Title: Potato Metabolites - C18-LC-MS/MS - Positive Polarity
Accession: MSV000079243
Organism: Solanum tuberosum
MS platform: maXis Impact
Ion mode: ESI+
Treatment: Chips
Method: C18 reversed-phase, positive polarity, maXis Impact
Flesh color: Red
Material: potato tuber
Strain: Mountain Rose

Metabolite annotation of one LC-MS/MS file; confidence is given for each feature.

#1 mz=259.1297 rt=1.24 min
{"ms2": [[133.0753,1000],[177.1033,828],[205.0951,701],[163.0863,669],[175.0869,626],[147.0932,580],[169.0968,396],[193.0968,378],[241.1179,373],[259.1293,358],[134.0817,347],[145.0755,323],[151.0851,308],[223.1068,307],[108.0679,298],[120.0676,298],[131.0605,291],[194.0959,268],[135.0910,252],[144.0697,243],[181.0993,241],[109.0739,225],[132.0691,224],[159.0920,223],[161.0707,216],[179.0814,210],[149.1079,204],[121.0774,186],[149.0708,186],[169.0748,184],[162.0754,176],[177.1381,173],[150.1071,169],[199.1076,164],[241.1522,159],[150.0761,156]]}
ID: C11H19N2O5+; most likely C11H18N2O5 as [M+H]+. No structure assigned. Class: Diazines.
Fragment ions: 108.0679: C6H8N2+•; 120.0676: C7H8N2+•; 131.0605: C8H7N2+; 132.0691: C8H8N2+•; 133.0753: C8H9N2+; 134.0817: C5H12NO3+; 145.0755: C9H9N2+; 149.0708: C8H9N2O+; 149.1079: C9H13N2+; 150.0761: C5H12NO4+; 159.0920: C10H11N2+; 161.0707: C9H9N2O+ (C2H10O4 lost); 162.0754: C6H12NO4+ (C5H7NO lost); 163.0863: C9H11N2O+ (C2H8O4 lost); 169.0748: C11H9N2+ (H10O5 lost); 169.0968: C8H13N2O2+ (C3H6O3 lost); 175.0869: C10H11N2O+ (CH8O4 lost); 177.1033: C10H13N2O+ (CH6O4 lost); 179.0814: C9H11N2O2+ (C2H8O3 lost); 193.0968: C10H13N2O2+ (CH6O3 lost); 199.1076: C9H15N2O3+ (C2H4O2 lost); 223.1068: C11H15N2O3+ (2 H2O lost); 241.1179: C11H17N2O4+ (H2O lost); 259.1293: precursor
Candidates for C11H18N2O5 [M+H]+, with the chance of each: 4-[5-(2,3-dihydroxypropyl)pyrazin-2-yl]butane-1,2,3-triol, OCC(O)Cc1cnc(CC(O)C(O)CO)cn1: 0.19; 4-[6-(2,3-dihydroxypropyl)pyrazin-2-yl]butane-1,2,3-triol, OCC(O)Cc1cncc(CC(O)C(O)CO)n1: 0.19; none of these: 0.62

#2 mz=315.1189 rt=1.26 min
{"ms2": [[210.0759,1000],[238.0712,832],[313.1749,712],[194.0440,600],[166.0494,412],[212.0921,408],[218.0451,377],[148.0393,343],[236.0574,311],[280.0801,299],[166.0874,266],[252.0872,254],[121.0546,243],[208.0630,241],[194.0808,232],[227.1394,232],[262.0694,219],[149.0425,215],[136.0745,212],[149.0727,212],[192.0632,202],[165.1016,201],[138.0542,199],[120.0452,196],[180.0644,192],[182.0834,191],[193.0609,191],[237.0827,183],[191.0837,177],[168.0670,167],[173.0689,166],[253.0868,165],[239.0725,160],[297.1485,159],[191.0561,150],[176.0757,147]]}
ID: The ion is C13H19N2O7+.
Fragment ions: 120.0452: C7H6NO+; 136.0745: C8H10NO+; 138.0542: C7H8NO2+; 148.0393: C8H6NO2+; 165.1016: C9H13N2O+; 166.0494: C8H8NO3+; 166.0874: C9H12NO2+; 168.0670: C11H8N2+•; 180.0644: C9H10NO3+; 182.0834: C12H10N2+•; 191.0561: C7H11O6+; 193.0609: C9H9N2O3+; 194.0440: C9H8NO4+; 194.0808: C10H12NO3+; 210.0759: C10H12NO4+; 212.0921: C10H14NO4+; 218.0451: C11H8NO4+ (C2H11NO3 lost); 227.1394: C11H19N2O3+ (C2O4 lost); 238.0712: C11H12NO5+ (C2H7NO2 lost); 252.0872: C12H14NO5+ (CH5NO2 lost); 262.0694: C13H12NO5+ (2 H2O + NH3 lost); 280.0801: C13H14NO6+ (H2O + NH3 lost)

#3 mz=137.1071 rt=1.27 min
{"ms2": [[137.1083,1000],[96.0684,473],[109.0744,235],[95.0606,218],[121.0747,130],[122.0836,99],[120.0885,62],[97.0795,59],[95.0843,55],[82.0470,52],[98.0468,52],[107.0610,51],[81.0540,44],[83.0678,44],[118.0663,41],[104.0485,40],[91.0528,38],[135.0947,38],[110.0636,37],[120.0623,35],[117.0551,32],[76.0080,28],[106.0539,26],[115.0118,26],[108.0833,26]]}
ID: The ion is C8H13N2+. Possibly formed in the source.
Fragment ions: 95.0606: C5H7N2+ (C3H6 lost); 95.0843: C7H11+ (CH2N2 lost); 107.0610: C6H7N2+ (C2H6 lost); 121.0747: C7H9N2+ (CH4 lost); 122.0836: C7H10N2+•; 137.1083: precursor

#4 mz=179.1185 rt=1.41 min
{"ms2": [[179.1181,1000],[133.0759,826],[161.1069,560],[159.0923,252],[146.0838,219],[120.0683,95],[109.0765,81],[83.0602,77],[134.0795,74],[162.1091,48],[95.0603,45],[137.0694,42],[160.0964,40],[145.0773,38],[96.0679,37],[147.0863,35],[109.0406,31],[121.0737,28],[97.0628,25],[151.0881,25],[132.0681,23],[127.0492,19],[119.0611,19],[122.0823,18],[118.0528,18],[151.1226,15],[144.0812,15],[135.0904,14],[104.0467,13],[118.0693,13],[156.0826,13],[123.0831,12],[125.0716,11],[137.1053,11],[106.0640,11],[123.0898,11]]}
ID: The ion is C10H15N2O+.
Fragment ions: 83.0602: C4H7N2+ (C6H8O lost); 95.0603: C5H7N2+ (C5H8O lost); 109.0765: C6H9N2+ (C4H6O lost); 120.0683: C7H8N2+•; 133.0759: C8H9N2+ (C2H6O lost); 146.0838: C9H10N2+•; 161.1069: C10H13N2+ (H2O lost); 179.1181: precursor

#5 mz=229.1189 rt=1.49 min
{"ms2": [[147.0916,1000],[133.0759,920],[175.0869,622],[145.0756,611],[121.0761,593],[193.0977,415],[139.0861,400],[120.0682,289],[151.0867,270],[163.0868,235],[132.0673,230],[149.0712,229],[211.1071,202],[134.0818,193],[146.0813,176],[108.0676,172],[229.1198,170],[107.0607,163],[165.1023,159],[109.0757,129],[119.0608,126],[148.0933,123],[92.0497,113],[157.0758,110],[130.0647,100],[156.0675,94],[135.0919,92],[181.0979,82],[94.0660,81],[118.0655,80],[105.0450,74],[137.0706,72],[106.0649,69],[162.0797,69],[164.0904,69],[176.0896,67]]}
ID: C10H17N2O4+; most likely C10H16N2O4 as [M+H]+. No structure assigned.
Fragment ions: 92.0497: C6H6N+; 94.0660: C6H8N+; 105.0450: C6H5N2+; 106.0649: C7H8N+; 107.0607: C6H7N2+; 108.0676: C6H8N2+•; 109.0757: C6H9N2+; 118.0655: C8H8N+; 119.0608: C7H7N2+; 120.0682: C7H8N2+•; 121.0761: C7H9N2+; 130.0647: C9H8N+ (CH9NO4 lost); 132.0673: C8H8N2+•; 133.0759: C8H9N2+ (C2H8O4 lost); 137.0706: C7H9N2O+ (C3H8O3 lost); 139.0861: C7H11N2O+ (C3H6O3 lost); 145.0756: C9H9N2+ (CH8O4 lost); 149.0712: C8H9N2O+ (C2H8O3 lost); 151.0867: C8H11N2O+ (C2H6O3 lost); 157.0758: C10H9N2+ (H8O4 lost); 163.0868: C9H11N2O+ (CH6O3 lost); 165.1023: C9H13N2O+ (CH2O2 + H2O lost); 175.0869: C10H11N2O+ (3 H2O lost); 181.0979: C9H13N2O2+ (CH4O2 lost); 193.0977: C10H13N2O2+ (2 H2O lost); 211.1071: C10H15N2O3+ (H2O lost); 229.1198: precursor

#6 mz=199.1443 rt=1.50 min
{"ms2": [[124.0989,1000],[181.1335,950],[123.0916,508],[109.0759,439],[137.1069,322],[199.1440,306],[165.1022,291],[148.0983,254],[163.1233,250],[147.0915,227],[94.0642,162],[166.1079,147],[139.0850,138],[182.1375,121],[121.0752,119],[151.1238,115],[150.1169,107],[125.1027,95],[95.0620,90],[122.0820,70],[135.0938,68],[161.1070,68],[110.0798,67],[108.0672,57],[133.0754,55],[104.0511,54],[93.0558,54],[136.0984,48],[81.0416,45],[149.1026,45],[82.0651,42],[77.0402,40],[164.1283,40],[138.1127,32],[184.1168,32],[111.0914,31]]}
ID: The ion is C10H19N2O2+.
Fragment ions: 82.0651: C5H8N+; 94.0642: C6H8N+; 109.0759: C6H9N2+ (C4H10O2 lost); 121.0752: C7H9N2+ (C3H10O2 lost); 123.0916: C7H11N2+ (C3H8O2 lost); 133.0754: C8H9N2+ (C2H10O2 lost); 137.1069: C8H13N2+ (C2H6O2 lost); 148.0983: C9H12N2+•; 151.1238: C9H15N2+ (CH4O2 lost); 163.1233: C10H15N2+ (2 H2O lost); 165.1022: C9H13N2O+ (CH6O lost); 181.1335: C10H17N2O+ (H2O lost); 199.1440: precursor

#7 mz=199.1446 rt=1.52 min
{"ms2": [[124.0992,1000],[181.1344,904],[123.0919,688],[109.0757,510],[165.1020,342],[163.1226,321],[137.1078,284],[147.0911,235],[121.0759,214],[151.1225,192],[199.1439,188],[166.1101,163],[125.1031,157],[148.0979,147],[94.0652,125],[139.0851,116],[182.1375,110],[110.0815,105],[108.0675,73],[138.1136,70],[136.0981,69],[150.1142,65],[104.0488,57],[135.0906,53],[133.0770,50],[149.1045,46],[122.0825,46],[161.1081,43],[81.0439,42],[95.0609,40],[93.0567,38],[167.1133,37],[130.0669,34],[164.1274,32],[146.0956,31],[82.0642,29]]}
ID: The ion is C10H19N2O2+.
Fragment ions: 81.0439: C4H5N2+; 94.0652: C6H8N+; 95.0609: C5H7N2+; 104.0488: C7H6N+ (C3H13NO2 lost); 109.0757: C6H9N2+ (C4H10O2 lost); 121.0759: C7H9N2+ (C3H10O2 lost); 123.0919: C7H11N2+ (C3H8O2 lost); 133.0770: C8H9N2+ (C2H10O2 lost); 137.1078: C8H13N2+ (C2H6O2 lost); 151.1225: C9H15N2+ (CH4O2 lost); 163.1226: C10H15N2+ (2 H2O lost); 165.1020: C9H13N2O+ (CH6O lost); 166.1101: C9H14N2O+•; 181.1344: C10H17N2O+ (H2O lost); 199.1439: precursor

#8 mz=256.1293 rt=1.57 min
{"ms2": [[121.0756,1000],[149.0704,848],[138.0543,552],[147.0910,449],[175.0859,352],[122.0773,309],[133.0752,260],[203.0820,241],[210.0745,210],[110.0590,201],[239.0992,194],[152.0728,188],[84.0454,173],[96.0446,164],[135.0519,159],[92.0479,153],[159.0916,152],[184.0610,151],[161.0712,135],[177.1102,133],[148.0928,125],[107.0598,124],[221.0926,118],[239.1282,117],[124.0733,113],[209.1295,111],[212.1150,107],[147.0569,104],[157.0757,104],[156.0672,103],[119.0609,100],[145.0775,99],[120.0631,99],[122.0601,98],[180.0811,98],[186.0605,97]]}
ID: The ion is C11H18N3O4+.
Fragment ions: 84.0454: C4H6NO+; 96.0446: C5H6NO+; 107.0598: C6H7N2+; 110.0590: C6H8NO+; 119.0609: C7H7N2+; 121.0756: C7H9N2+; 122.0601: C7H8NO+; 133.0752: C8H9N2+; 138.0543: C7H8NO2+; 149.0704: C8H9N2O+; 156.0672: C10H8N2+•; 157.0757: C10H9N2+ (CH9NO4 lost); 159.0916: C10H11N2+ (CH7NO4 lost); 161.0712: C9H9N2O+ (C2H9NO3 lost); 175.0859: C10H11N2O+ (CH7NO3 lost); 184.0610: C8H10NO4+ (C3H8N2 lost); 203.0820: C11H11N2O2+ (2 H2O + NH3 lost); 210.0745: C10H12NO4+ (CH6N2 lost); 212.1150: C10H16N2O3+•; 221.0926: C11H13N2O3+ (H2O + NH3 lost)

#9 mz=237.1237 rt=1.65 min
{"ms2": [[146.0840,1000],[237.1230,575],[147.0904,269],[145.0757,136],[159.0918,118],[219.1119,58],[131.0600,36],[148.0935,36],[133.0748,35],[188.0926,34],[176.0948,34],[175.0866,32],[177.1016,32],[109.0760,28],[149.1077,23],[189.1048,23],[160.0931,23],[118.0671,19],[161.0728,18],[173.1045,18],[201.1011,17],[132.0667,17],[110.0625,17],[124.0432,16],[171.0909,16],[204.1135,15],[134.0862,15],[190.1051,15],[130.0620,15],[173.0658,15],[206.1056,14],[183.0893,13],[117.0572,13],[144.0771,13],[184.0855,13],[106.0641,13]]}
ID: The ion is C12H17N2O3+.
Fragment ions: 145.0757: C9H9N2+ (C3H8O3 lost); 146.0840: C9H10N2+•; 159.0918: C10H11N2+ (C2H6O3 lost); 219.1119: C12H15N2O2+ (H2O lost); 237.1230: precursor

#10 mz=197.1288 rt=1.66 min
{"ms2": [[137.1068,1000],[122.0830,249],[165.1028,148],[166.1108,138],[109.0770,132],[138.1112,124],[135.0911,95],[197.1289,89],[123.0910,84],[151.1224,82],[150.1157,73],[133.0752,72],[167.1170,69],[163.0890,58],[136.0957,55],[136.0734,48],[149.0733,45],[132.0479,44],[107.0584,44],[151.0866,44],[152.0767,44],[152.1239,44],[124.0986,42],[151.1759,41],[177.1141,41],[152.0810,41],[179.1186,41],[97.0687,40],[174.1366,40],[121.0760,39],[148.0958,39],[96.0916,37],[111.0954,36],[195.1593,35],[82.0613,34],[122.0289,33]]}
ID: C10H17N2O2+; most likely C10H16N2O2 as [M+H]+. No structure assigned.
Fragment ions: 109.0770: C6H9N2+ (C4H8O2 lost); 122.0830: C7H10N2+•; 123.0910: C7H11N2+ (C3H6O2 lost); 133.0752: C8H9N2+ (C2H8O2 lost); 137.1068: C8H13N2+ (C2H4O2 lost); 151.0866: C8H11N2O+ (C2H6O lost); 151.1224: C9H15N2+ (CH2O2 lost); 165.1028: C9H13N2O+ (CH4O lost); 166.1108: C9H14N2O+•; 167.1170: C9H15N2O+ (CH2O lost); 179.1186: C10H15N2O+ (H2O lost); 197.1289: precursor

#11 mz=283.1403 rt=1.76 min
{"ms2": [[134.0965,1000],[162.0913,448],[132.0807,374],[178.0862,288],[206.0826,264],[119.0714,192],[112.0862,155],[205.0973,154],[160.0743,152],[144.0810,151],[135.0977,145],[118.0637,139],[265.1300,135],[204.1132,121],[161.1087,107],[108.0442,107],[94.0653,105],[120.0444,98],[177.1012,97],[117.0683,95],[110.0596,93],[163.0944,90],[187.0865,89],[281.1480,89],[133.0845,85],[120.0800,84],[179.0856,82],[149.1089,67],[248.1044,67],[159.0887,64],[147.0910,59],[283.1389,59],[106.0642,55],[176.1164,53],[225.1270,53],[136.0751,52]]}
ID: C12H19N4O4+; most likely C12H18N4O4 as [M+H]+. No structure assigned.
Fragment ions: 94.0653: C6H8N+; 106.0642: C7H8N+; 108.0442: C6H6NO+; 110.0596: C6H8NO+; 112.0862: C5H10N3+; 119.0714: C5H11O3+; 120.0444: C7H6NO+; 120.0800: C8H10N+; 132.0807: C9H10N+; 134.0965: C9H12N+; 136.0751: C8H10NO+; 144.0810: C10H10N+; 160.0743: C8H8N4+•; 162.0913: C10H12NO+; 177.1012: C10H13N2O+; 178.0862: C10H12NO2+; 187.0865: C11H11N2O+ (CH8N2O3 lost); 204.1132: C11H14N3O+ (CH5NO3 lost); 205.0973: C11H13N2O2+ (CH6N2O2 lost); 206.0826: C11H12NO3+ (CH7N3O lost); 248.1044: C12H14N3O3+ (H2O + NH3 lost); 265.1300: C12H17N4O3+ (H2O lost); 283.1389: precursor

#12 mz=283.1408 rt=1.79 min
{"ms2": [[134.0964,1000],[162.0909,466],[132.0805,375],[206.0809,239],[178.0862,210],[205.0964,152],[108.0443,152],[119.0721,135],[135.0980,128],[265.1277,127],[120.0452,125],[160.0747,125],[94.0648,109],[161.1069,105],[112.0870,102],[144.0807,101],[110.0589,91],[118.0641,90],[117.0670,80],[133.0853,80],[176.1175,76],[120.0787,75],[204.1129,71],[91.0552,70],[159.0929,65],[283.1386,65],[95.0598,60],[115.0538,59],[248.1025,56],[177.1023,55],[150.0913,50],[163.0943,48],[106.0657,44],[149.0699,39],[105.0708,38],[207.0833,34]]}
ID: C12H19N4O4+; most likely C12H18N4O4 as [M+H]+. No structure assigned. Class: Carboxylic acids and derivatives.
Fragment ions: 91.0552: C7H7+; 94.0648: C6H8N+; 95.0598: C5H7N2+; 106.0657: C7H8N+; 108.0443: C6H6NO+; 112.0870: C5H10N3+; 115.0538: C9H7+; 117.0670: C4H9N2O2+; 118.0641: C8H8N+; 119.0721: C8H9N+•; 120.0452: C7H6NO+; 132.0805: C9H10N+; 134.0964: C9H12N+; 144.0807: C10H10N+; 150.0913: C9H12NO+; 160.0747: C10H10NO+; 161.1069: C10H13N2+; 162.0909: C10H12NO+; 176.1175: C10H14N3+; 177.1023: C10H13N2O+; 178.0862: C10H12NO2+; 204.1129: C11H14N3O+ (CH5NO3 lost); 205.0964: C11H13N2O2+ (CH6N2O2 lost); 206.0809: C11H12NO3+ (CH7N3O lost); 248.1025: C12H14N3O3+ (H2O + NH3 lost); 265.1277: C12H17N4O3+ (H2O lost); 283.1386: precursor

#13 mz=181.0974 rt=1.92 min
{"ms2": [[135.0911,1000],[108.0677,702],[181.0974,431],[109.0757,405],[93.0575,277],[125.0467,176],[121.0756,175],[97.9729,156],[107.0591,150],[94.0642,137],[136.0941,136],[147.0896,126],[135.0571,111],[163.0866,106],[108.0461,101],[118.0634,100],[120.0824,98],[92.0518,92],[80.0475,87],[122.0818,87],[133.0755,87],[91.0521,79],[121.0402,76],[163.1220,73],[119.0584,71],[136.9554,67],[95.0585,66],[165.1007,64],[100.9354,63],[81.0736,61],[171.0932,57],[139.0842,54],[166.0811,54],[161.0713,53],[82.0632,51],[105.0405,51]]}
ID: The ion is C9H13N2O2+.
Fragment ions: 93.0575: C6H7N+•; 94.0642: C6H8N+ (C3H5NO2 lost); 107.0591: C6H7N2+ (C3H6O2 lost); 108.0677: C6H8N2+•; 109.0757: C6H9N2+ (C3H4O2 lost); 121.0402: C6H5N2O+ (C3H8O lost); 121.0756: C7H9N2+ (C2H4O2 lost); 125.0467: C6H7NO2+•; 133.0755: C8H9N2+ (CH4O2 lost); 163.0866: C9H11N2O+ (H2O lost); 181.0974: precursor

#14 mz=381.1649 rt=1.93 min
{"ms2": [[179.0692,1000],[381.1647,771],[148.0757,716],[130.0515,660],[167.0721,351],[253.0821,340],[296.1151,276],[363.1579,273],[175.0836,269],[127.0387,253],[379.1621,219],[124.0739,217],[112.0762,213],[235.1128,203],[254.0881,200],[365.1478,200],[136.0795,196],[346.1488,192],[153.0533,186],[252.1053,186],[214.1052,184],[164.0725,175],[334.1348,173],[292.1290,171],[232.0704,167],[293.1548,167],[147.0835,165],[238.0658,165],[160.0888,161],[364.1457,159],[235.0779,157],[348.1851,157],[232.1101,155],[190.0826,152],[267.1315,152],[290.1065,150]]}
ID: No annotation.

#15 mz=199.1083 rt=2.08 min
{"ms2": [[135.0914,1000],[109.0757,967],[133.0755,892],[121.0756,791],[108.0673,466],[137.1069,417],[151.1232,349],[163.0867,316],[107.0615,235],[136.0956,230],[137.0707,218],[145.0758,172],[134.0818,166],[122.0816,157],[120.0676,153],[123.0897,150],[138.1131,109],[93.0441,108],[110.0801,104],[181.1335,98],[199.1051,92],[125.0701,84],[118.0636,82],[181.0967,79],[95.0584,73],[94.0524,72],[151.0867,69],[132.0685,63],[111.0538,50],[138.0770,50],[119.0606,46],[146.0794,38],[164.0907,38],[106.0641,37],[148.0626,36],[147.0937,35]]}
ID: C9H15N2O3+; most likely C9H14N2O3 as [M+H]+. No structure assigned.
Fragment ions: 93.0441: C5H5N2+; 107.0615: C6H7N2+ (C3H8O3 lost); 108.0673: C6H8N2+•; 109.0757: C6H9N2+ (C3H6O3 lost); 119.0606: C7H7N2+ (C2H8O3 lost); 120.0676: C7H8N2+•; 121.0756: C7H9N2+ (C2H6O3 lost); 125.0701: C6H9N2O+ (C3H6O2 lost); 133.0755: C8H9N2+ (CH6O3 lost); 137.0707: C7H9N2O+ (C2H6O2 lost); 137.1069: C8H13N2+ (CH2O3 lost); 145.0758: C9H9N2+ (3 H2O lost); 151.0867: C8H11N2O+ (CH4O2 lost); 163.0867: C9H11N2O+ (2 H2O lost); 181.0967: C9H13N2O2+ (H2O lost)
Candidates for C9H14N2O3 [M+H]+, with the chance of each: 2-Methyl-3-(2',3',4'-trihydroxybutyl)pyrazine, Cc1nccnc1CC(O)C(O)CO: 0.36; 4-(6-methylpyrazin-2-yl)butane-1,2,3-triol, Cc1cncc(CC(O)C(O)CO)n1: 0.17; none of these: 0.47

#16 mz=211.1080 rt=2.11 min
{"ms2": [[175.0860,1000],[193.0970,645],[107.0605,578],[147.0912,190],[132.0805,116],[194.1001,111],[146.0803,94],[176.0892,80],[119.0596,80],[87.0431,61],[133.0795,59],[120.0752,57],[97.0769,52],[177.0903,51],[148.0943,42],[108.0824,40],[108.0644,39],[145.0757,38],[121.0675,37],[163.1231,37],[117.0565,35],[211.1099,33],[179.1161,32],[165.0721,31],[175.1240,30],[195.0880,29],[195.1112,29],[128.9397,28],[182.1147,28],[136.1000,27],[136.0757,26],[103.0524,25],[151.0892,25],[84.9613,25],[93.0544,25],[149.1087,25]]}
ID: The ion is C10H15N2O3+.
Fragment ions: 87.0431: C4H7O2+; 97.0769: C5H9N2+; 107.0605: C6H7N2+; 119.0596: C7H7N2+ (C3H8O3 lost); 132.0805: C9H10N+ (CH5NO3 lost); 146.0803: C6H12NO3+ (C4H3N lost); 175.0860: C10H11N2O+ (2 H2O lost); 193.0970: C10H13N2O2+ (H2O lost); 211.1099: precursor

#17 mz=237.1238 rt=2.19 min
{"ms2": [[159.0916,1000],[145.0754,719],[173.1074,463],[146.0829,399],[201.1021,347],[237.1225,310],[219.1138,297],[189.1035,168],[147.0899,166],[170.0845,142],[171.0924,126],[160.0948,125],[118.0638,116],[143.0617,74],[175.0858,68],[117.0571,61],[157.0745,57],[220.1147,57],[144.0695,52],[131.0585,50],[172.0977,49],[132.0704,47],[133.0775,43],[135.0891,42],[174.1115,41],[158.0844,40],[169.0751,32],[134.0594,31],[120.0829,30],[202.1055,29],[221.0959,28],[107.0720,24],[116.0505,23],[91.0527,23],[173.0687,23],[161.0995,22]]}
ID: C12H17N2O3+; most likely C12H16N2O3 as [M+H]+. No structure assigned.
Fragment ions: 118.0638: C8H8N+; 145.0754: C9H9N2+ (C3H8O3 lost); 146.0829: C9H10N2+•; 159.0916: C10H11N2+ (C2H6O3 lost); 170.0845: C11H10N2+•; 171.0924: C11H11N2+ (CH6O3 lost); 173.1074: C11H13N2+ (CH2O2 + H2O lost); 175.0858: C10H11N2O+ (C2H6O2 lost); 189.1035: C11H13N2O+ (CH4O2 lost); 201.1021: C12H13N2O+ (2 H2O lost); 219.1138: C12H15N2O2+ (H2O lost); 237.1225: precursor

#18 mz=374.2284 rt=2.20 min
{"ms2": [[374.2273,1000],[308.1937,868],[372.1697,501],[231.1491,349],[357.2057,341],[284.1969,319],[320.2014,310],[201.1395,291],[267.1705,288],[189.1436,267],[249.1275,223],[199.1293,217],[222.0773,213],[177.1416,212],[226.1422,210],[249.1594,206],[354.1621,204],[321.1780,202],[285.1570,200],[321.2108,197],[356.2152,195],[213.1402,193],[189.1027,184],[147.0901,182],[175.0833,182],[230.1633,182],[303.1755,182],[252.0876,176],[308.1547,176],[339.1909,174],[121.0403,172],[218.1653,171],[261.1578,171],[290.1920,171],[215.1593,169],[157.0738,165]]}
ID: No annotation.
